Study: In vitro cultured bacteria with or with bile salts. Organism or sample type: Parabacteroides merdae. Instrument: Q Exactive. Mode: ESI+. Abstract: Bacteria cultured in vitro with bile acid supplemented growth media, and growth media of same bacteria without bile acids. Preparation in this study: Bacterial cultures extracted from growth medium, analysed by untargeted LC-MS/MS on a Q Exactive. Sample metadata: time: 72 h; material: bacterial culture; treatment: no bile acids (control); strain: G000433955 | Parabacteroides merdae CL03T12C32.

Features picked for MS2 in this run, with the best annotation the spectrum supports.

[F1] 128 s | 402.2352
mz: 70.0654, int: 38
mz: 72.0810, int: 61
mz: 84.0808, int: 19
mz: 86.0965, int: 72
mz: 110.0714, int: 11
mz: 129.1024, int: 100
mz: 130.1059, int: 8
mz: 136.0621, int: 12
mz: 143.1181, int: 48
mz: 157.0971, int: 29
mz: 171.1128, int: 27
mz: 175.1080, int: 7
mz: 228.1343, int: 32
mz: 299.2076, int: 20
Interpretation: C17H32N5O6+; most likely C17H31N5O6 as [M+H]+. No structure assigned.
Peak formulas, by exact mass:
- 299.2076 C14H27N4O3+
- 228.1343 C10H18N3O3+
- 175.1080 C7H15N2O3+
- 171.1128 C8H15N2O2+
- 157.0971 C7H13N2O2+
- 143.1181 C7H15N2O+
- 136.0621 C5H6N5+
- 129.1024 C6H13N2O+
- 110.0714 C5H8N3+
- 86.0965 C5H12N+
- 84.0808 C5H10N+
- 72.0810 C4H10N+
- 70.0654 C4H8N+

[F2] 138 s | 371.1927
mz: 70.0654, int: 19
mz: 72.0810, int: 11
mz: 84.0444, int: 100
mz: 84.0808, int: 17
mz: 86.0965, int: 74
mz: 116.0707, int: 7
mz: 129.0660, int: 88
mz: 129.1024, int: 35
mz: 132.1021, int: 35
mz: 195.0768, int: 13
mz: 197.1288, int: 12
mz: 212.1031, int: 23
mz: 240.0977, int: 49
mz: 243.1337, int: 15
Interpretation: C16H27N4O6+; most likely C16H26N4O6 as [M+H]+. No structure assigned.
Peak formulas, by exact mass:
- 243.1337 C11H19N2O4+
- 240.0977 C10H14N3O4+
- 212.1031 C9H14N3O3+
- 197.1288 C10H17N2O2+
- 195.0768 C9H11N2O3+
- 132.1021 C6H14NO2+
- 129.1024 C6H13N2O+
- 129.0660 C5H9N2O2+
- 116.0707 C5H10NO2+
- 86.0965 C5H12N+
- 84.0808 C5H10N+
- 84.0444 C4H6NO+
- 72.0810 C4H10N+
- 70.0654 C4H8N+
Candidates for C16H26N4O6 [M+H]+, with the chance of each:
- CC(C)CC(NC(=O)C(CCC(N)=O)NC(=O)C1CCC(=O)N1)C(=O)O (in silico), p=9%
- CCC(C)C(NC(=O)C(CCC(N)=O)NC(=O)C1CCC(=O)N1)C(=O)O (in silico), p=3%
- none of these, p=88%

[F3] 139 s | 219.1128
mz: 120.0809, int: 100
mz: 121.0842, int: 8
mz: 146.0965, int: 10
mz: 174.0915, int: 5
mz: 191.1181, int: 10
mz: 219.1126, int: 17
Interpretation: Composition C12H15N2O2+; not identified further.
Peak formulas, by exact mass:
- 219.1126 C12H15N2O2+ precursor
- 191.1181 C11H15N2O+ loss of CO
- 174.0915 C11H12NO+ loss of CH3NO
- 146.0965 C10H12N+ loss of C2H3NO2
- 120.0809 C8H10N+ loss of C4H5NO2
Candidates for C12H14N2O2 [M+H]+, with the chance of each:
- Cyclo(L-Phe-Ala), CC1NC(=O)C(Cc2ccccc2)NC1=O, p=46%
- none of these, p=54%

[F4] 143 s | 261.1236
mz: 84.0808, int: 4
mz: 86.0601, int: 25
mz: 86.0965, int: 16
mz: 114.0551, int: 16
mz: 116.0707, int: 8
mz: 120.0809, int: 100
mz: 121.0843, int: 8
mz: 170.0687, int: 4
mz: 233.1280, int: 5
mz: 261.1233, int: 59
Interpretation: C14H17N2O3+; most likely C14H16N2O3 as [M+H]+. No structure assigned.
Peak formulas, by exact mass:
- 261.1233 C14H17N2O3+ precursor
- 233.1280 C13H17N2O2+ loss of CO
- 120.0809 C8H10N+
- 116.0707 C5H10NO2+
- 114.0551 C5H8NO2+
- 86.0965 C5H12N+
- 86.0601 C4H8NO+
- 84.0808 C5H10N+
Candidates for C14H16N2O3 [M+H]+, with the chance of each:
- cyclo(Phe-4-Hyp), O=C1C(Cc2ccccc2)N=C(O)C2CC(O)CN12, p=36%
- cyclo(-L-Phe-D-6-Hyp), O=C1C(Cc2ccccc2)N=C(O)C2(O)CCCN12, p=24%
- none of these, p=40%

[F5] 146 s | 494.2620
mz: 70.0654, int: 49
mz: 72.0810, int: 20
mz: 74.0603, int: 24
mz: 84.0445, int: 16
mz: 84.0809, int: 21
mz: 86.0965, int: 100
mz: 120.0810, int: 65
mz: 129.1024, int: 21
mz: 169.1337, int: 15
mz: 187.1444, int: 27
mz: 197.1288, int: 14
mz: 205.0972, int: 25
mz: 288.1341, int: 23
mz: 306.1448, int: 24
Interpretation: C23H36N5O7+; most likely C23H35N5O7 as [M+H]+. No structure assigned.
Peak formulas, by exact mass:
- 306.1448 C15H20N3O4+
- 288.1341 C15H18N3O3+
- 205.0972 C11H13N2O2+
- 197.1288 C10H17N2O2+
- 187.1444 C9H19N2O2+
- 169.1337 C9H17N2O+
- 129.1024 C6H13N2O+
- 120.0810 C8H10N+
- 86.0965 C5H12N+
- 84.0809 C5H10N+
- 84.0445 C4H6NO+
- 74.0603 C3H8NO+
- 72.0810 C4H10N+
- 70.0654 C4H8N+

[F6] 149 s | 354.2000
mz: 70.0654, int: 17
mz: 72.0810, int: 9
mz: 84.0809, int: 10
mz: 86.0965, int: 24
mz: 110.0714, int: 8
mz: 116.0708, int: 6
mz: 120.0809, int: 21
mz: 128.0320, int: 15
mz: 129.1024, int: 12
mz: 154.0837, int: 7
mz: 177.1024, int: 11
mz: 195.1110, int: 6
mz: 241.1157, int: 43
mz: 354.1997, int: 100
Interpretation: C15H29N3NaO5+; most likely C15H29N3O5 as [M+Na]+. No structure assigned.
Peak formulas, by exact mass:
- 354.1997 C15H29N3NaO5+ precursor
- 241.1157 C9H18N2NaO4+
- 195.1110 C8H16N2NaO2+
- 177.1024 C10H13N2O+
- 154.0837 C6H13NNaO2+
- 129.1024 C6H13N2O+
- 128.0320 C3H7NNaO3+
- 120.0809 C8H10N+
- 116.0708 C5H10NO2+
- 110.0714 C5H8N3+
- 86.0965 C5H12N+
- 84.0809 C5H10N+
- 72.0810 C4H10N+
- 70.0654 C4H8N+

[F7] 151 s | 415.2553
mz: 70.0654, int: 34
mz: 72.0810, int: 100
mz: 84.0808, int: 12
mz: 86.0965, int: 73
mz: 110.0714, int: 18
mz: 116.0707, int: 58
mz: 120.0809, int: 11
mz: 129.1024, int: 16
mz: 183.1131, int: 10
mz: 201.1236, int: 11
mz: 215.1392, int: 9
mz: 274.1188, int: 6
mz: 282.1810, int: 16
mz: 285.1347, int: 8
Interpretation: C19H35N4O6+; most likely C19H34N4O6 as [M+H]+. No structure assigned. Likely class: Polypeptides.
Peak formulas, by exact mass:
- 282.1810 C14H24N3O3+
- 215.1392 C10H19N2O3+
- 201.1236 C9H17N2O3+
- 183.1131 C9H15N2O2+
- 129.1024 C6H13N2O+
- 120.0809 C8H10N+
- 116.0707 C5H10NO2+
- 110.0714 C5H8N3+
- 86.0965 C5H12N+
- 84.0808 C5H10N+
- 72.0810 C4H10N+
- 70.0654 C4H8N+
Candidates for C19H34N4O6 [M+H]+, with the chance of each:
- CCC(C)C(N)C(=O)NC(CO)C(=O)NC(C(=O)N1CCCC1C(=O)O)C(C)C (in silico), p=16%
- none of these, p=84%

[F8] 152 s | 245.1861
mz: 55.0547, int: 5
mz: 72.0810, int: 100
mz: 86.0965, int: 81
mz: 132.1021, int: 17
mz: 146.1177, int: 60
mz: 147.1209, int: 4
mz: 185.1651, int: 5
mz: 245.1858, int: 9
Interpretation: C12H25N2O3+; most likely C12H24N2O3 as [M+H]+. No structure assigned.
Peak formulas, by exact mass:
- 245.1858 C12H25N2O3+ precursor
- 185.1651 C10H21N2O+ loss of C2H4O2
- 146.1177 C7H16NO2+ loss of C5H9NO
- 132.1021 C6H14NO2+
- 86.0965 C5H12N+
- 72.0810 C4H10N+
- 55.0547 C4H7+

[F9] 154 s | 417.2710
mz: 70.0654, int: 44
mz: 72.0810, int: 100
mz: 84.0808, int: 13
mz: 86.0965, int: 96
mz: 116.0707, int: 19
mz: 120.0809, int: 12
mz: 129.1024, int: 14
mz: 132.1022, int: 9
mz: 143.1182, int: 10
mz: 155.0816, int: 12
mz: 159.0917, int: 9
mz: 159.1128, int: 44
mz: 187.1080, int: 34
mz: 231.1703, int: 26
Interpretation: C19H37N4O6+; most likely C19H36N4O6 as [M+H]+. No structure assigned.
Peak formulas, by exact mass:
- 231.1703 C11H23N2O3+
- 187.1080 C8H15N2O3+
- 159.1128 C7H15N2O2+
- 159.0917 C10H11N2+
- 155.0816 C7H11N2O2+
- 143.1182 C7H15N2O+
- 132.1022 C6H14NO2+
- 129.1024 C6H13N2O+
- 120.0809 C8H10N+
- 116.0707 C5H10NO2+
- 86.0965 C5H12N+
- 84.0808 C5H10N+
- 72.0810 C4H10N+
- 70.0654 C4H8N+

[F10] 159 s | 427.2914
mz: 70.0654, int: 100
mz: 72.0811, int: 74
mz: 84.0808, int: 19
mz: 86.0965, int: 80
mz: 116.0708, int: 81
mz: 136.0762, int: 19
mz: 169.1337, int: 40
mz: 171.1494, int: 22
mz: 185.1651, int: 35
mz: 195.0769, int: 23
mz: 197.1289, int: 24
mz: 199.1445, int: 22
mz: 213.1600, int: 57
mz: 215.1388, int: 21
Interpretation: C21H39N4O5+; most likely C21H38N4O5 as [M+H]+. No structure assigned.
Peak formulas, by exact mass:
- 215.1388 C10H19N2O3+
- 213.1600 C11H21N2O2+
- 199.1445 C10H19N2O2+
- 197.1289 C10H17N2O2+
- 195.0769 C9H11N2O3+
- 185.1651 C10H21N2O+
- 171.1494 C9H19N2O+
- 169.1337 C9H17N2O+
- 136.0762 C8H10NO+
- 116.0708 C5H10NO2+
- 86.0965 C5H12N+
- 84.0808 C5H10N+
- 72.0811 C4H10N+
- 70.0654 C4H8N+
Candidates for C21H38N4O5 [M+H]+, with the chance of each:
- CC(C)CC(N)C(=O)NC(C(=O)NC(C(=O)N1CCCC1C(=O)O)C(C)C)C(C)C (in silico), p=5%
- CCC(C)C(N)C(=O)NC(C(=O)NC(C(=O)N1CCCC1C(=O)O)C(C)C)C(C)C (in silico), p=5%
- none of these, p=90%

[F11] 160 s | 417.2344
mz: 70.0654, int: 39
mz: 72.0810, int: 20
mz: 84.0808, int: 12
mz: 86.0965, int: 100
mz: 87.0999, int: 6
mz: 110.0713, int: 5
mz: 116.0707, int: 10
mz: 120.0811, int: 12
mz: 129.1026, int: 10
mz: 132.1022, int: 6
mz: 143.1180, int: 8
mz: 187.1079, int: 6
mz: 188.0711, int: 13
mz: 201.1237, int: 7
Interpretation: C18H33N4O7+; most likely C18H32N4O7 as [M+H]+. No structure assigned.
Peak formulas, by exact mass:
- 201.1237 C9H17N2O3+
- 188.0711 C11H10NO2+
- 187.1079 C8H15N2O3+
- 143.1180 C7H15N2O+
- 132.1022 C6H14NO2+
- 129.1026 C6H13N2O+
- 120.0811 C8H10N+
- 116.0707 C5H10NO2+
- 110.0713 C5H8N3+
- 86.0965 C5H12N+
- 84.0808 C5H10N+
- 72.0810 C4H10N+
- 70.0654 C4H8N+

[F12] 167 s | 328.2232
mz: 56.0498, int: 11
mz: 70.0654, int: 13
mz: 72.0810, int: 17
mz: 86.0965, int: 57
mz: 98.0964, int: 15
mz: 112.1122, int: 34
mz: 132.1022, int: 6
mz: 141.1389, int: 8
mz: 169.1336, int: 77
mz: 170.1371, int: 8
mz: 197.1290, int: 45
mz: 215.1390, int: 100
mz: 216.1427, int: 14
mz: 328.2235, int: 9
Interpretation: C16H30N3O4+; most likely C16H29N3O4 as [M+H]+. No structure assigned.
Peak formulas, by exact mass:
- 328.2235 C16H30N3O4+ precursor
- 215.1390 C10H19N2O3+
- 197.1290 C10H17N2O2+
- 169.1336 C9H17N2O+
- 141.1389 C8H17N2+
- 132.1022 C6H14NO2+
- 112.1122 C7H14N+
- 98.0964 C6H12N+
- 86.0965 C5H12N+
- 72.0810 C4H10N+
- 70.0654 C4H8N+
- 56.0498 C3H6N+

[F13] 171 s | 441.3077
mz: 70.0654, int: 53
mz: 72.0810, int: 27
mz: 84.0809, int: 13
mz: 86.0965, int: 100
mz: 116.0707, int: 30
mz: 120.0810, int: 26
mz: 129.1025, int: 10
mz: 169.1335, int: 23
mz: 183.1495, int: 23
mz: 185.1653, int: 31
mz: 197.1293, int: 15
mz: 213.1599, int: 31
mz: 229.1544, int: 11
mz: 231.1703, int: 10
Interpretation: C22H41N4O5+; most likely C22H40N4O5 as [M+H]+. No structure assigned.
Peak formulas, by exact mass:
- 231.1703 C11H23N2O3+
- 229.1544 C11H21N2O3+
- 213.1599 C11H21N2O2+
- 197.1293 C10H17N2O2+
- 185.1653 C10H21N2O+
- 183.1495 C10H19N2O+
- 169.1335 C9H17N2O+
- 129.1025 C6H13N2O+
- 120.0810 C8H10N+
- 116.0707 C5H10NO2+
- 86.0965 C5H12N+
- 84.0809 C5H10N+
- 72.0810 C4H10N+
- 70.0654 C4H8N+

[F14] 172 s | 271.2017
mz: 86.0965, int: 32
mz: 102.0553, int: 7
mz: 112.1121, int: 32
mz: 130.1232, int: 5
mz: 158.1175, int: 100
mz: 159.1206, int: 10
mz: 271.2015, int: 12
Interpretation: C14H27N2O3+; most likely C14H26N2O3 as [M+H]+. No structure assigned.
Peak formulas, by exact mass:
- 271.2015 C14H27N2O3+ precursor
- 158.1175 C8H16NO2+
- 130.1232 C7H16NO+
- 112.1121 C7H14N+
- 102.0553 C4H8NO2+
- 86.0965 C5H12N+
Candidates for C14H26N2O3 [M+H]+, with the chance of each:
- CC(C)CC(NC(C)C(=O)NC1CCCC1)C(=O)O, p=45%
- CC(C)CC(NC(C)C(=O)N1CCCCC1)C(=O)O, p=19%
- none of these, p=36%

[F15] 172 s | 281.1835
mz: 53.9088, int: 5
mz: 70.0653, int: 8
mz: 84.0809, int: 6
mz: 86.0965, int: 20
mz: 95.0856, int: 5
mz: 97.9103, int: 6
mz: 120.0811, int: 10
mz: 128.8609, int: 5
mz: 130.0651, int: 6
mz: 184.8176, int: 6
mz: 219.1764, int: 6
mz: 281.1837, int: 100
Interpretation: C13H26N2NaO3+; most likely C13H26N2O3 as [M+Na]+. No structure assigned. Another ion of the same compound would help confirm this.
Peak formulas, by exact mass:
- 281.1837 C13H26N2NaO3+ precursor
- 130.0651 C9H8N+
- 120.0811 C8H10N+
- 95.0856 C7H11+
- 86.0965 C5H12N+
- 84.0809 C5H10N+
- 70.0653 C4H8N+

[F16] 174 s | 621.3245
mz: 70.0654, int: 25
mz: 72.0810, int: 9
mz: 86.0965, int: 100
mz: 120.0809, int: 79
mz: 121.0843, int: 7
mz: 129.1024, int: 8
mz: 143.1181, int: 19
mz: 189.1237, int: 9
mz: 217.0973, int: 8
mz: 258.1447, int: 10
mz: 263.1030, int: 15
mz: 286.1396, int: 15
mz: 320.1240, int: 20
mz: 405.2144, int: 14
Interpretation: C29H45N6O9+; most likely C29H44N6O9 as [M+H]+. No structure assigned.
Peak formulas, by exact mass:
- 405.2144 C20H29N4O5+
- 320.1240 C15H18N3O5+
- 286.1396 C12H20N3O5+
- 263.1030 C13H15N2O4+
- 258.1447 C11H20N3O4+
- 217.0973 C12H13N2O2+
- 189.1237 C8H17N2O3+
- 143.1181 C7H15N2O+
- 129.1024 C6H13N2O+
- 120.0809 C8H10N+
- 86.0965 C5H12N+
- 72.0810 C4H10N+
- 70.0654 C4H8N+

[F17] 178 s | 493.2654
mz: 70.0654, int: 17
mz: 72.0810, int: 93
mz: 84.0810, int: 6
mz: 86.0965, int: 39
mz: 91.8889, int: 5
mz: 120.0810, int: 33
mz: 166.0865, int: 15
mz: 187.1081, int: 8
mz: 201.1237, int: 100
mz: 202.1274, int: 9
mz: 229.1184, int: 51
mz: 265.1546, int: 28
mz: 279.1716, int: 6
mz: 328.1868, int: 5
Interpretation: C24H37N4O7+; most likely C24H36N4O7 as [M+H]+. No structure assigned. Likely class: Polypeptides.
Peak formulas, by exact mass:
- 328.1868 C15H26N3O5+
- 265.1546 C14H21N2O3+
- 229.1184 C10H17N2O4+
- 201.1237 C9H17N2O3+
- 187.1081 C8H15N2O3+
- 166.0865 C9H12NO2+
- 120.0810 C8H10N+
- 86.0965 C5H12N+
- 84.0810 C5H10N+
- 72.0810 C4H10N+
- 70.0654 C4H8N+

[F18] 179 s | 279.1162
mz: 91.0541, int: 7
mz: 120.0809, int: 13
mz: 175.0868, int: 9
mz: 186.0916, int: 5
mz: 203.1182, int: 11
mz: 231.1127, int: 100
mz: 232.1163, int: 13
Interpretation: C14H19N2O2S+; most likely C14H18N2O2S as [M+H]+. No structure assigned. Likely class: Carboxylic acids and derivatives.
Peak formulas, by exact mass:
- 231.1127 C13H15N2O2+ loss of CH4S
- 203.1182 C12H15N2O+ loss of C2H4OS
- 186.0916 C12H12NO+ loss of C2H7NOS
- 175.0868 C10H11N2O+
- 120.0809 C8H10N+
- 91.0541 C7H7+
Candidates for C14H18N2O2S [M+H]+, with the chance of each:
- 3-benzyl-6-(2-methylsulfanylethyl)piperazine-2,5-dione, CSCCC1NC(=O)C(Cc2ccccc2)NC1=O (in silico), p=21%
- none of these, p=79%

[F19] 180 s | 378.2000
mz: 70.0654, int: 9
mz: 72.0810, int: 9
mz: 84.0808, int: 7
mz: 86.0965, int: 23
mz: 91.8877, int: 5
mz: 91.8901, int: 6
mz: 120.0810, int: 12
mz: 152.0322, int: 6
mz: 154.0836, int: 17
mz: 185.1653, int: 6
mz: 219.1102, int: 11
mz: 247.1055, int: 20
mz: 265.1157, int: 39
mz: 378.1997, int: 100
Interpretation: C17H29N3NaO5+; most likely C17H29N3O5 as [M+Na]+. No structure assigned.
Peak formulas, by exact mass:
- 378.1997 C17H29N3NaO5+ precursor
- 265.1157 C11H18N2NaO4+
- 247.1055 C11H16N2NaO3+
- 219.1102 C10H16N2NaO2+
- 185.1653 C10H21N2O+
- 154.0836 C6H13NNaO2+
- 152.0322 C5H7NNaO3+
- 120.0810 C8H10N+
- 86.0965 C5H12N+
- 84.0808 C5H10N+
- 72.0810 C4H10N+
- 70.0654 C4H8N+

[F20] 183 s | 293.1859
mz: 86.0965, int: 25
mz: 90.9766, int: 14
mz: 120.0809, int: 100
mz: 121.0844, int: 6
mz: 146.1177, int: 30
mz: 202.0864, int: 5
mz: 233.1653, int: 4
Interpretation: C16H25N2O3+; most likely C16H24N2O3 as [M+H]+. No structure assigned.
Peak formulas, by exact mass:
- 233.1653 C14H21N2O+ loss of C2H4O2
- 146.1177 C7H16NO2+
- 120.0809 C8H10N+
- 86.0965 C5H12N+
Candidates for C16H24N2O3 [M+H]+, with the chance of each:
- COC(=O)C(CC(C)C)NC(=O)C(N)Cc1ccccc1, p=46%
- COC(=O)C(Cc1ccccc1)NC(=O)C(N)CC(C)C, p=7%
- CCC(C)C(NC(=O)C(N)Cc1ccccc1)C(=O)OC (in silico), p=3%
- none of these, p=44%

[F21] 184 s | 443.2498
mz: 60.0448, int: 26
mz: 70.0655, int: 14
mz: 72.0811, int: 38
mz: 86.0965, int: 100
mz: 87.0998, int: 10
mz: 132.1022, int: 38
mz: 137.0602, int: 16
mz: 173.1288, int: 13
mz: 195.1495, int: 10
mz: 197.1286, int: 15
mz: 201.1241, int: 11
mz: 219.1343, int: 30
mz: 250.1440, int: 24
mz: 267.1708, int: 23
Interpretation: C20H35N4O7+; most likely C20H34N4O7 as [M+H]+. No structure assigned. Likely class: Polypeptides.
Peak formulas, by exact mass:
- 267.1708 C14H23N2O3+
- 250.1440 C14H20NO3+
- 219.1343 C9H19N2O4+
- 201.1241 C9H17N2O3+
- 197.1286 C10H17N2O2+
- 195.1495 C11H19N2O+
- 173.1288 C8H17N2O2+
- 137.0602 C8H9O2+
- 132.1022 C6H14NO2+
- 86.0965 C5H12N+
- 72.0811 C4H10N+
- 70.0655 C4H8N+
- 60.0448 C2H6NO+

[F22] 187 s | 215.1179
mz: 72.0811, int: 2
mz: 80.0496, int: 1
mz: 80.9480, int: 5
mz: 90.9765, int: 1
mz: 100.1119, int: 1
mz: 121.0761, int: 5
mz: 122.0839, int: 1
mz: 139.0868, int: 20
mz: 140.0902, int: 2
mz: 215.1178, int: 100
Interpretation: C13H15N2O+; most likely C13H14N2O as [M+H]+. No structure assigned.
Peak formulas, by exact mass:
- 215.1178 C13H15N2O+ precursor
- 139.0868 C7H11N2O+ loss of C6H4
- 121.0761 C7H9N2+ loss of C6H6O
- 80.0496 C5H6N+
- 72.0811 C4H10N+

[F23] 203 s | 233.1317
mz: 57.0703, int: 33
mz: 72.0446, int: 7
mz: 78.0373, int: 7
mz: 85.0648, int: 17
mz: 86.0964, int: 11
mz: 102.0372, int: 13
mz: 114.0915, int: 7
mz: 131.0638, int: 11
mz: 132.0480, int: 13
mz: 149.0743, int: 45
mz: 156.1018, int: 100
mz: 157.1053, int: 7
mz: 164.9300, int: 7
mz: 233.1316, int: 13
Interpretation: C10H21N2O2S+; most likely C10H20N2O2S as [M+H]+. No structure assigned.
Peak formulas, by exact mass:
- 233.1316 C10H21N2O2S+ precursor
- 156.1018 C8H14NO2+ loss of C2H7NS
- 149.0743 C5H13N2OS+ loss of C5H8O
- 132.0480 C5H10NOS+
- 131.0638 C5H11N2S+
- 114.0915 C6H12NO+
- 102.0372 C4H8NS+
- 86.0964 C5H12N+
- 85.0648 C5H9O+
- 78.0373 C2H8NS+
- 72.0446 C3H6NO+
- 57.0703 C4H9+
Candidates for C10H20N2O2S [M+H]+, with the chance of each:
- CCC(C)C(=O)NCCC(=O)NCCS (in silico), p=15%
- none of these, p=85%

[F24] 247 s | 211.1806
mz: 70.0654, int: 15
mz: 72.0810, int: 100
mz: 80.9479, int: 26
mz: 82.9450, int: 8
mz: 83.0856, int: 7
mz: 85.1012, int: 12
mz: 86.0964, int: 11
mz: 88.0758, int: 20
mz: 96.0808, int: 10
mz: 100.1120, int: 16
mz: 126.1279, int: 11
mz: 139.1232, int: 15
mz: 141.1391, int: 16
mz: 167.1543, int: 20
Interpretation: Composition C12H23N2O+; not identified further.
Peak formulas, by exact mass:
- 167.1543 C10H19N2+ loss of C2H4O
- 141.1391 C8H17N2+ loss of C4H6O
- 139.1232 C8H15N2+ loss of C4H8O
- 126.1279 C8H16N+ loss of C4H7NO
- 100.1120 C6H14N+
- 96.0808 C6H10N+
- 88.0758 C4H10NO+
- 86.0964 C5H12N+
- 85.1012 C6H13+
- 83.0856 C6H11+
- 72.0810 C4H10N+
- 70.0654 C4H8N+

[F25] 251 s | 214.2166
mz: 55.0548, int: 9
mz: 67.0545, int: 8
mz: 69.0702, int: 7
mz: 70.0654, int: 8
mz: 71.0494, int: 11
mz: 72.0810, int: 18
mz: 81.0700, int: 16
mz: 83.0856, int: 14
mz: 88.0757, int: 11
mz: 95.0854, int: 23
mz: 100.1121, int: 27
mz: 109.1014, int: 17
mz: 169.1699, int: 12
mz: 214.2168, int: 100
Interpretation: Composition C13H28NO+; not identified further.
Peak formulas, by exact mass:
- 214.2168 C13H28NO+ precursor
- 109.1014 C8H13+
- 100.1121 C6H14N+
- 95.0854 C7H11+
- 88.0757 C4H10NO+
- 83.0856 C6H11+
- 81.0700 C6H9+
- 72.0810 C4H10N+
- 71.0494 C4H7O+
- 70.0654 C4H8N+
- 69.0702 C5H9+
- 67.0545 C5H7+
- 55.0548 C4H7+

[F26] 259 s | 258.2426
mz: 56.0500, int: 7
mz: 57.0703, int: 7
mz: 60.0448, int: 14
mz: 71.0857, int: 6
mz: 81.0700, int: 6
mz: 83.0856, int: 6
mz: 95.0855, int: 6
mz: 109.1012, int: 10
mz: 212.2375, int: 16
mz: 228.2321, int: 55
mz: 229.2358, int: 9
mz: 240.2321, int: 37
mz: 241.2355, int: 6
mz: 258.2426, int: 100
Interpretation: Composition C15H32NO2+; not identified further.
Peak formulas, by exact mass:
- 258.2426 C15H32NO2+ precursor
- 240.2321 C15H30NO+ loss of H2O
- 228.2321 C14H30NO+ loss of CH2O
- 212.2375 C14H30N+ loss of CH2O2
- 109.1012 C8H13+
- 95.0855 C7H11+
- 83.0856 C6H11+
- 81.0700 C6H9+
- 71.0857 C5H11+
- 60.0448 C2H6NO+
- 57.0703 C4H9+
- 56.0500 C3H6N+

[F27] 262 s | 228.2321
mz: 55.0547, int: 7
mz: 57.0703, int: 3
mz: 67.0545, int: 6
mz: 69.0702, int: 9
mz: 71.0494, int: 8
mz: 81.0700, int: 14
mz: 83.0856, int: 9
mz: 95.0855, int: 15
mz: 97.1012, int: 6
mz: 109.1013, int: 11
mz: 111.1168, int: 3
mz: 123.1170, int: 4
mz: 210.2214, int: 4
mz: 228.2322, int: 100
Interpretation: Composition C14H30NO+; not identified further. Co-elutes with F26, which gives this ion as a fragment: possibly formed in the source.
Peak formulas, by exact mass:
- 228.2322 C14H30NO+ precursor
- 210.2214 C14H28N+ loss of H2O
- 123.1170 C9H15+
- 111.1168 C8H15+
- 109.1013 C8H13+
- 97.1012 C7H13+
- 95.0855 C7H11+
- 83.0856 C6H11+
- 81.0700 C6H9+
- 71.0494 C4H7O+
- 69.0702 C5H9+
- 67.0545 C5H7+
- 57.0703 C4H9+
- 55.0547 C4H7+

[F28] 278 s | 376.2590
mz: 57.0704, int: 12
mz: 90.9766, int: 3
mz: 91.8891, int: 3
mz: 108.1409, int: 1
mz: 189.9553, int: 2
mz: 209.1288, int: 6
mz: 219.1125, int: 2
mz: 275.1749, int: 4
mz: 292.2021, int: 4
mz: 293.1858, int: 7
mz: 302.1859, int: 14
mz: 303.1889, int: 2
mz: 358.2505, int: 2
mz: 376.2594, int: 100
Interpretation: Composition C21H34N3O3+; not identified further.
Peak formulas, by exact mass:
- 376.2594 C21H34N3O3+ precursor
- 302.1859 C17H24N3O2+ loss of C4H10O
- 293.1858 C16H25N2O3+ loss of C5H9N
- 292.2021 C16H26N3O2+ loss of C5H8O
- 275.1749 C16H23N2O2+
- 219.1125 C12H15N2O2+
- 209.1288 C11H17N2O2+
- 57.0704 C4H9+

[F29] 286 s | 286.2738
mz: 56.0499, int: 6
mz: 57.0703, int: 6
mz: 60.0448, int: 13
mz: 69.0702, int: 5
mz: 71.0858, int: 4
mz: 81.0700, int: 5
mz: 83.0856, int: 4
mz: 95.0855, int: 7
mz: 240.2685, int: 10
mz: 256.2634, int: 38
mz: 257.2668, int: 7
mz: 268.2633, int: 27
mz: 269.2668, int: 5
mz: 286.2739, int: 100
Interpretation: Composition C17H36NO2+; not identified further.
Peak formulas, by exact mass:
- 286.2739 C17H36NO2+ precursor
- 268.2633 C17H34NO+ loss of H2O
- 256.2634 C16H34NO+ loss of CH2O
- 240.2685 C16H34N+ loss of CH2O2
- 95.0855 C7H11+
- 83.0856 C6H11+
- 81.0700 C6H9+
- 71.0858 C5H11+
- 69.0702 C5H9+
- 60.0448 C2H6NO+
- 57.0703 C4H9+
- 56.0499 C3H6N+

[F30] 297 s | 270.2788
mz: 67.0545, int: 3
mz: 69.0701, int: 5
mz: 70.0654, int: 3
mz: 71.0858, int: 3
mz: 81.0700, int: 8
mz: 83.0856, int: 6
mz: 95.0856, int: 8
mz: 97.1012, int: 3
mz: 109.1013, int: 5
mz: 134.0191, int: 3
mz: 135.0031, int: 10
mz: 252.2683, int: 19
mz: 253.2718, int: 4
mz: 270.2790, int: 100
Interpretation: C17H36NO+; most likely C17H35NO as [M+H]+. No structure assigned.
Peak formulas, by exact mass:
- 270.2790 C17H36NO+ precursor
- 252.2683 C17H34N+ loss of H2O
- 109.1013 C8H13+
- 97.1012 C7H13+
- 95.0856 C7H11+
- 83.0856 C6H11+
- 81.0700 C6H9+
- 71.0858 C5H11+
- 70.0654 C4H8N+
- 69.0701 C5H9+
- 67.0545 C5H7+

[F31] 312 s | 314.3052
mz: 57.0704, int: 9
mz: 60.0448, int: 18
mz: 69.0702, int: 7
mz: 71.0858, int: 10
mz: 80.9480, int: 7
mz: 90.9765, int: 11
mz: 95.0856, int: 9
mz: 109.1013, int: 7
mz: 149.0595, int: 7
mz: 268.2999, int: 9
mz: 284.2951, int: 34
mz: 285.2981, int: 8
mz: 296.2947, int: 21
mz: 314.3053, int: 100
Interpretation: Composition C19H40NO2+; not identified further.
Peak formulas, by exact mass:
- 314.3053 C19H40NO2+ precursor
- 296.2947 C19H38NO+ loss of H2O
- 284.2951 C18H38NO+ loss of CH2O
- 268.2999 C18H38N+ loss of CH2O2
- 109.1013 C8H13+
- 95.0856 C7H11+
- 71.0858 C5H11+
- 69.0702 C5H9+
- 60.0448 C2H6NO+
- 57.0704 C4H9+
Candidates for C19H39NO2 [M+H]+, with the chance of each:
- 2-amino-1-hydroxynonadecan-3-one, CCCCCCCCCCCCCCCCC(=O)C(N)CO, p=10%
- none of these, p=90%

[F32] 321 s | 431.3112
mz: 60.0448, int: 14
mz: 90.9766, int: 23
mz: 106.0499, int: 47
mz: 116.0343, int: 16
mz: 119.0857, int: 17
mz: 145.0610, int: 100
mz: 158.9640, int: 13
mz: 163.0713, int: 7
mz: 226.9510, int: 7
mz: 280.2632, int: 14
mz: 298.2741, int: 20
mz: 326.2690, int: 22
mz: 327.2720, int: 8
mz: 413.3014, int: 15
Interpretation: C22H43N2O6+; most likely C22H42N2O6 as [M+H]+. No structure assigned. Likely class: Carboxylic acids and derivatives.
Peak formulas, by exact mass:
- 413.3014 C22H41N2O5+ loss of H2O
- 326.2690 C19H36NO3+
- 298.2741 C18H36NO2+
- 280.2632 C18H34NO+
- 163.0713 C5H11N2O4+
- 145.0610 C5H9N2O3+
- 119.0857 C9H11+
- 116.0343 C4H6NO3+
- 106.0499 C3H8NO3+
- 60.0448 C2H6NO+
Candidates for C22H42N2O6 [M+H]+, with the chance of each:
- N-3-hydroxy-13-methyl-hexadecanoyl glycyl-serine, CC(C)CCCCCCCCCCCC(O)CC(=O)NCC(=O)NC(CO)C(=O)O, p=30%
- CCCCCCCCCCCCCCC(O)CC(=O)NCC(=O)NC(CO)C(=O)O (in silico), p=3%
- CCCC(C)CCCCCCCCCC(O)CC(=O)NCC(=O)NC(CO)C(=O)O, p=3%
- none of these, p=64%

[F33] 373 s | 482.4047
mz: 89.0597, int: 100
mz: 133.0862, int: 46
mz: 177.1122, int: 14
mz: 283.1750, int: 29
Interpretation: C25H56NO7+; most likely C25H52O7 as [M+NH4]+. No structure assigned.
Peak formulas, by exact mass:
- 283.1750 C12H27O7+
Candidates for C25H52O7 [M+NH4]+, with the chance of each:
- CCCCCCCCCCCCCOCCOCCOCCOCCOCCOCCO, p=28%
- CCCCCCCCCCCC(C)OCCOCCOCCOCCOCCOCCO (in silico), p=6%
- none of these, p=66%
